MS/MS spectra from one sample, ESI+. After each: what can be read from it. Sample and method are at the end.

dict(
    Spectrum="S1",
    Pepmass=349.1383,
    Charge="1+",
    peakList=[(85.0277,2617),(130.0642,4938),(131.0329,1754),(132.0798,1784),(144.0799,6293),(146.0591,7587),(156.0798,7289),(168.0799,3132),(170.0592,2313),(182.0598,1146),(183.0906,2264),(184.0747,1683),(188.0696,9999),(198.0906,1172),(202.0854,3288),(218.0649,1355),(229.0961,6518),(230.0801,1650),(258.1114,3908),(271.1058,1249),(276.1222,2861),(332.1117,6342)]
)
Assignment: C17H21N2O6+; most likely C17H20N2O6 as [M+H]+. No structure assigned. It comes off at 390 s.
Peak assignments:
  271.1058 C15H15N2O3+ (C2H6O3 lost)
  258.1114 C15H16NO3+ (C2H5NO3 lost)
  230.0801 C13H12NO3+ (C4H9NO3 lost)
  229.0961 C13H13N2O2+ (C4H8O4 lost)
  218.0649 C8H12NO6+ (C9H9N lost)
  202.0854 C12H12NO2+ (C5H9NO4 lost)
  198.0906 C13H12NO+ (C4H9NO5 lost)
  188.0696 C11H10NO2+ (C6H11NO4 lost)
  184.0747 C12H10NO+ (C5H11NO5 lost)
  183.0906 C12H11N2+ (C5H10O6 lost)
  170.0592 C11H8NO+ (C6H13NO5 lost)
  168.0799 C12H10N+ (C5H11NO6 lost)
  156.0798 C11H10N+ (C6H11NO6 lost)
  146.0591 C9H8NO+
  144.0799 C10H10N+
  132.0798 C9H10N+
  131.0329 C5H7O4+
  130.0642 C9H8N+
  85.0277 C4H5O2+

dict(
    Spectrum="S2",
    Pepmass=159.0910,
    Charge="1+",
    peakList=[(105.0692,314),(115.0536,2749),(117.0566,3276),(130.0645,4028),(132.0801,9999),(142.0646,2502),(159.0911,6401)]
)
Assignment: The ion is C10H11N2+. It comes off at 391 s.
Peak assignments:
  159.0911 C10H11N2+ precursor
  142.0646 C10H8N+ (NH3 lost)
  132.0801 C9H10N+ (HCN lost)
  130.0645 C9H8N+ (CH3N lost)
  117.0566 C8H7N+•
  115.0536 C9H7+ (CH4N2 lost)

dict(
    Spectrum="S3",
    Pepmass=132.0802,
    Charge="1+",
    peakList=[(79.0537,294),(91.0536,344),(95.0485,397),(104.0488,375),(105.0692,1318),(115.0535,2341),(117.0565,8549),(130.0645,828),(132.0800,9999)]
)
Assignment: The ion is C9H10N+. May be an in-source fragment. It comes off at 392 s.
Peak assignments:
  132.0800 C9H10N+ precursor
  117.0565 C8H7N+•
  115.0535 C9H7+ (NH3 lost)
  105.0692 C8H9+ (HCN lost)
  104.0488 C7H6N+ (C2H4 lost)
  91.0536 C7H7+ (C2H3N lost)

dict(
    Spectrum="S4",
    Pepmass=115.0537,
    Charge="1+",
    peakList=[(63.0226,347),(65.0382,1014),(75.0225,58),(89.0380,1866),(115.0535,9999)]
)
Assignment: The ion is C9H7+. May be an in-source fragment. It comes off at 392 s.
Peak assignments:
  115.0535 C9H7+ precursor
  89.0380 C7H5+ (C2H2 lost)
  65.0382 C5H5+ (C4H2 lost)
  63.0226 C5H3+ (C4H4 lost)

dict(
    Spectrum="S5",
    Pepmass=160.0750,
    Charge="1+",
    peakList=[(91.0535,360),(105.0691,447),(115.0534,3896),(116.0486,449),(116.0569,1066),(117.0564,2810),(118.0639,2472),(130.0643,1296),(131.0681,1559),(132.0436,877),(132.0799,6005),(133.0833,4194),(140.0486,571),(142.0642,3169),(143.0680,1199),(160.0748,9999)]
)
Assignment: The ion is C10H10NO+. It comes off at 392 s.
Peak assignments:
  160.0748 C10H10NO+ precursor
  142.0642 C10H8N+ (H2O lost)
  132.0799 C9H10N+ (CO lost)
  132.0436 C8H6NO+ (C2H4 lost)
  130.0643 C9H8N+ (CH2O lost)
  118.0639 C8H8N+ (C2H2O lost)
  117.0564 C8H7N+•
  116.0486 C8H6N+ (C2H4O lost)
  115.0534 C9H7+ (CH3NO lost)
  105.0691 C8H9+ (C2HNO lost)
  91.0535 C7H7+ (C3H3NO lost)

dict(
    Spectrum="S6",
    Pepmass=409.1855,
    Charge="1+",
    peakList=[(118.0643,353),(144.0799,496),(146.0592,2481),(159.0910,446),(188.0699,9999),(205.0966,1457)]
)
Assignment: The ion is C22H25N4O4+. Likely class: Indoles and derivatives. It comes off at 392 s.
Possible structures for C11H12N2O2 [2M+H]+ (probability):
  Tryptophan, NC(Cc1c[nH]c2ccccc12)C(=O)O 0.30
  something else 0.70
Peak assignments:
  188.0699 C11H10NO2+
  159.0910 C10H11N2+
  146.0592 C9H8NO+
  144.0799 C10H10N+

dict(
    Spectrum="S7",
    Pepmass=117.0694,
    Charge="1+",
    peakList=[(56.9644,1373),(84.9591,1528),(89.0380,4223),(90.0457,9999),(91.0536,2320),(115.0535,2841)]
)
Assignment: The ion is C9H9+. It comes off at 393 s.
Peak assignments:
  91.0536 C7H7+ (C2H2 lost)
  90.0457 C7H6+•
  89.0380 C7H5+ (C2H4 lost)

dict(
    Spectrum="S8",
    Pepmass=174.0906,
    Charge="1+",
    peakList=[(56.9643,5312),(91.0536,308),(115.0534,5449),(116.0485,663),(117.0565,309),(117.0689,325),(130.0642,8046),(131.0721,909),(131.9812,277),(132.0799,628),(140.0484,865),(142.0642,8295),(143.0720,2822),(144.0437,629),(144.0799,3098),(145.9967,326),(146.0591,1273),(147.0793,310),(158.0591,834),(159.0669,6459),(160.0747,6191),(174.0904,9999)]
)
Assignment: The ion is C11H12NO+. It comes off at 393 s.
Peak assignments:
  174.0904 C11H12NO+ precursor
  160.0747 C10H10NO+ (CH2 lost)
  159.0669 C10H9NO+•
  158.0591 C10H8NO+ (CH4 lost)
  146.0591 C9H8NO+ (C2H4 lost)
  144.0799 C10H10N+ (CH2O lost)
  144.0437 C9H6NO+ (C2H6 lost)
  143.0720 C10H9N+•
  142.0642 C10H8N+ (CH4O lost)
  140.0484 C10H6N+ (CH6O lost)
  132.0799 C9H10N+ (C2H2O lost)
  131.0721 C9H9N+•
  130.0642 C9H8N+ (C2H4O lost)
  116.0485 C8H6N+ (C3H6O lost)
  115.0534 C9H7+ (C2H5NO lost)

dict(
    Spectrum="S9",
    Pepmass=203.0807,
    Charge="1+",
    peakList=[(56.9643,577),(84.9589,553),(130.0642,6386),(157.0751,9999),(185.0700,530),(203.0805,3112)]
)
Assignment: The ion is C11H11N2O2+. It comes off at 394 s.
Peak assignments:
  203.0805 C11H11N2O2+ precursor
  185.0700 C11H9N2O+ (H2O lost)
  157.0751 C10H9N2+ (CH2O2 lost)
  130.0642 C9H8N+ (C2H3NO2 lost)

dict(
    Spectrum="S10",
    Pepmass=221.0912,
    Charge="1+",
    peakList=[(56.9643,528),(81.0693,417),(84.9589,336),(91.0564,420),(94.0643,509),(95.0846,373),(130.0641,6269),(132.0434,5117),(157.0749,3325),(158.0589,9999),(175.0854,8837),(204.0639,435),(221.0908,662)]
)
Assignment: C11H13N2O3+; most likely C11H12N2O3 as [M+H]+. No structure assigned. It comes off at 394 s.
Possible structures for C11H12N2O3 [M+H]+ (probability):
  Oxindolylalanine, NC(CC1C(=O)Nc2ccccc21)C(=O)O 0.37
  O=C(O)C1CC2c3ccccc3NOC2N1 0.04
  2-(3-amino-2-oxo-3,4-dihydro-1H-quinolin-4-yl)acetic acid, NC1C(=O)Nc2ccccc2C1CC(=O)O 0.04
  O=C(O)C1CC2(O)c3ccccc3NC2N1 0.03
  something else 0.52
Peak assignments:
  221.0908 C11H13N2O3+ precursor
  204.0639 C11H10NO3+ (NH3 lost)
  175.0854 C10H11N2O+ (CH2O2 lost)
  158.0589 C10H8NO+ (CH5NO2 lost)
  157.0749 C10H9N2+ (CH2O2 + H2O lost)
  132.0434 C8H6NO+ (C3H7NO2 lost)
  130.0641 C9H8N+ (C2H5NO3 lost)
  94.0643 C6H8N+ (C5H5NO3 lost)
  81.0693 C6H9+ (C5H4N2O3 lost)

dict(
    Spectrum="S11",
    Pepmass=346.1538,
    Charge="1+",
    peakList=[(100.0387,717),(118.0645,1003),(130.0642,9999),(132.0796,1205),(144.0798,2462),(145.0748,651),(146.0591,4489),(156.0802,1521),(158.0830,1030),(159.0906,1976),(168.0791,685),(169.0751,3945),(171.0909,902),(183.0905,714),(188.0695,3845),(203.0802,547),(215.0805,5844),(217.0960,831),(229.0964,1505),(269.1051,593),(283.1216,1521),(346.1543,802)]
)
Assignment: C21H20N3O2+; most likely C21H19N3O2 as [M+H]+. No structure assigned. It comes off at 394 s.
Possible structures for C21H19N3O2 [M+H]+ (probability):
  O=C(O)C1Cc2c([nH]c3ccccc23)C(Cc2c[nH]c3ccccc23)N1 0.48
  something else 0.52
Peak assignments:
  346.1543 C21H20N3O2+ precursor
  283.1216 C20H15N2+ (CH5NO2 lost)
  269.1051 C19H13N2+ (C2H7NO2 lost)
  229.0964 C13H13N2O2+ (C8H7N lost)
  217.0960 C12H13N2O2+ (C9H7N lost)
  215.0805 C12H11N2O2+ (C9H9N lost)
  203.0802 C11H11N2O2+ (C10H9N lost)
  188.0695 C11H10NO2+ (C10H10N2 lost)
  183.0905 C12H11N2+ (C9H9NO2 lost)
  171.0909 C11H11N2+ (C10H9NO2 lost)
  169.0751 C11H9N2+ (C10H11NO2 lost)
  168.0791 C12H10N+ (C9H10N2O2 lost)
  159.0906 C10H11N2+ (C11H9NO2 lost)
  158.0830 C10H10N2+•
  156.0802 C11H10N+ (C10H10N2O2 lost)
  146.0591 C9H8NO+
  145.0748 C9H9N2+
  144.0798 C10H10N+
  132.0796 C9H10N+
  130.0642 C9H8N+
  118.0645 C8H8N+
  100.0387 C4H6NO2+

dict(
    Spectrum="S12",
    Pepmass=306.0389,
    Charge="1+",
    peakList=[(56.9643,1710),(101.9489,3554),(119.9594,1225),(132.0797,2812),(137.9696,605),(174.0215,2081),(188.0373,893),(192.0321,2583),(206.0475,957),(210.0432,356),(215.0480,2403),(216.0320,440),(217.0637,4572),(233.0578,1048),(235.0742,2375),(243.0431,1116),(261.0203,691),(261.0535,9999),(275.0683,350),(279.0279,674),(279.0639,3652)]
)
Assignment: Unassigned. It comes off at 395 s.

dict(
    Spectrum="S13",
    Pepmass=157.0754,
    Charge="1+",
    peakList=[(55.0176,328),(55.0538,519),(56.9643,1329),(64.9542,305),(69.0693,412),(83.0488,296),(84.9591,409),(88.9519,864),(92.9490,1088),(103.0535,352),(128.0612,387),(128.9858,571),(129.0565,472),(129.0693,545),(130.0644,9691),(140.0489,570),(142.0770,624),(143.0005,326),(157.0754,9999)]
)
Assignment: C10H9N2+; most likely C10H8N2 as [M+H]+. No structure assigned. It comes off at 395 s.
Peak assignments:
  157.0754 C10H9N2+ precursor
  140.0489 C10H6N+ (NH3 lost)
  130.0644 C9H8N+ (HCN lost)

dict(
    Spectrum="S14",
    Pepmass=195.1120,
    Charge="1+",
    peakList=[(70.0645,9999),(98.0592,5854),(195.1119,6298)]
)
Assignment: The ion is C10H15N2O2+. It comes off at 396 s.
Peak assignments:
  195.1119 C10H15N2O2+ precursor
  98.0592 C5H8NO+ (C5H7NO lost)
  70.0645 C4H8N+ (C6H7NO2 lost)

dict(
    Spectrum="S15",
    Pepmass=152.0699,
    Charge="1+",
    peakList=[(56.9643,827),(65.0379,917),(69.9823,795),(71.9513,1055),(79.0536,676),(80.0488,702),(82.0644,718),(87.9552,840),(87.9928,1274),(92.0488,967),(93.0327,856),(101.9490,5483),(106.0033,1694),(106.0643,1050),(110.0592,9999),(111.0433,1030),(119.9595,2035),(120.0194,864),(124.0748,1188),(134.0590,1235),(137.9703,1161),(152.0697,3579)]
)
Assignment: The ion is C8H10NO2+. It comes off at 399 s.
Peak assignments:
  152.0697 C8H10NO2+ precursor
  134.0590 C8H8NO+ (H2O lost)
  124.0748 C7H10NO+ (CO lost)
  111.0433 C6H7O2+ (C2H3N lost)
  110.0592 C6H8NO+ (C2H2O lost)
  106.0643 C7H8N+ (CH2O2 lost)
  93.0327 C6H5O+ (C2H5NO lost)
  92.0488 C6H6N+ (C2H4O2 lost)
  82.0644 C5H8N+ (C3H2O2 lost)
  80.0488 C5H6N+ (C3H4O2 lost)
  79.0536 C6H7+ (C2H3NO2 lost)
  65.0379 C5H5+ (C3H5NO2 lost)

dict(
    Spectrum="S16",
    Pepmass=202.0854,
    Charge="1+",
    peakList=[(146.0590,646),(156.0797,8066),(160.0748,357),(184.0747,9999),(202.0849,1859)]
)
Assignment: Best formula C12H11NO2 as [M+H]+; not identified further. It comes off at 400 s.
Peak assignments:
  202.0849 C12H12NO2+ precursor
  184.0747 C12H10NO+ (H2O lost)
  156.0797 C11H10N+ (CH2O2 lost)
  146.0590 C9H8NO+ (C3H4O lost)

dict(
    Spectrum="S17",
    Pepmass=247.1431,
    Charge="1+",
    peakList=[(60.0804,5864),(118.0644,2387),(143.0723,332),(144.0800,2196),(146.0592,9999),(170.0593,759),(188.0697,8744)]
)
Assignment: Level 2: Hypaphorine | C14H18N2O2 | [M+H]+ | C[N+](C)(C)C(Cc1c[nH]c2ccccc12)C(=O)[O-] No standard was run, so an isomer is possible. It comes off at 403 s.
Peak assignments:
  188.0697 C11H10NO2+ (C3H9N lost)
  170.0593 C11H8NO+ (C3H11NO lost)
  146.0592 C9H8NO+ (C5H11NO lost)
  144.0800 C10H10N+ (C4H9NO2 lost)
  118.0644 C8H8N+ from *c1c[nH]c2ccccc12
  60.0804 C3H10N+ protonated trimethylamine

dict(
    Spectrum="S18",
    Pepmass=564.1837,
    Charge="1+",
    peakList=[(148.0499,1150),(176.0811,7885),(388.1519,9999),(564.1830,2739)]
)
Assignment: C25H31ClN5O8+; most likely C25H30ClN5O8 as [M+H]+. No structure assigned. It comes off at 408 s.
Possible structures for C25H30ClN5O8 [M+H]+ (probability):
  O=C(O)C1OC(Oc2ccc(N3CCN(CCCn4nc5ccccn5c4=O)CC3)cc2Cl)C(O)C(O)C1O (in silico) 0.21
  something else 0.79
Peak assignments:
  564.1830 C25H31ClN5O8+ precursor
  176.0811 C9H10N3O+
  148.0499 C7H6N3O+

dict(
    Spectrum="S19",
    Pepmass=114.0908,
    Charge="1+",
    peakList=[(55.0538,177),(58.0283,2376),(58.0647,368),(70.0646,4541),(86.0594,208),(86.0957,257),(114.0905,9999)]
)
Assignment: The ion is C6H12NO+. It comes off at 410 s.
Peak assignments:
  114.0905 C6H12NO+ precursor
  86.0957 C5H12N+ (CO lost)
  86.0594 C4H8NO+ (C2H4 lost)
  70.0646 C4H8N+ (C2H4O lost)
  58.0647 C3H8N+ (C3H4O lost)
  58.0283 C2H4NO+ (C4H8 lost)

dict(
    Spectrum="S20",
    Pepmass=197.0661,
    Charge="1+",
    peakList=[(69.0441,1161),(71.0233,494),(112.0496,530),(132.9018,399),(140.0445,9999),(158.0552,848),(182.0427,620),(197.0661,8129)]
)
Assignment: C7H9N4O3+; most likely C7H8N4O3 as [M+H]+. No structure assigned. It comes off at 412 s.
Possible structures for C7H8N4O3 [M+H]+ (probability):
  1,7-dimethyluric acid, Cn1c(=O)[nH]c2[nH]c(=O)n(C)c2c1=O 0.19
  something else 0.81
Peak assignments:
  197.0661 C7H9N4O3+ precursor
  158.0552 C5H8N3O3+ (C2HN lost)
  140.0445 C5H6N3O2+ (C2H3NO lost)
  112.0496 C4H6N3O+ (C3H3NO2 lost)
  71.0233 C2H3N2O+ (C5H6N2O2 lost)
  69.0441 C3H5N2+ (C4H4N2O3 lost)

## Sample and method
Source: Homo sapiens
Mass spectrometer: Orbitrap Fusion Lumos
Preparation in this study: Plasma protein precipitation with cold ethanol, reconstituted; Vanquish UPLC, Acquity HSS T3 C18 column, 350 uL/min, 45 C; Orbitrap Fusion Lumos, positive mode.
Sample: material: plasma (NIST SRM 1950); extract: cold ethanol protein precipitation; method: C18 HSS T3, positive mode
Study: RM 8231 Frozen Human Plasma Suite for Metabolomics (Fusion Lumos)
